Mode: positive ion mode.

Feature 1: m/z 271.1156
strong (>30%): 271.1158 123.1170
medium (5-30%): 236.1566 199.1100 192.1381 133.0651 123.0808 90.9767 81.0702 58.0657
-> Composition C11H20NaO6+; not identified further. This ion alone may not settle the call. It comes off at 157 s.
Fragment ions: 81.0702 = C6H9+ | 123.0808 = C8H11O+ | 123.1170 = C9H15+ | 133.0651 = C9H9O+ | 271.1158 = C11H20NaO6+ (precursor)

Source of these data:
Species: Mus musculus
Mass spectrometer: Q Exactive
Sample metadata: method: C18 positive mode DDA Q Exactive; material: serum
Study: Maternal Infant Mouse Antibiotics
Repository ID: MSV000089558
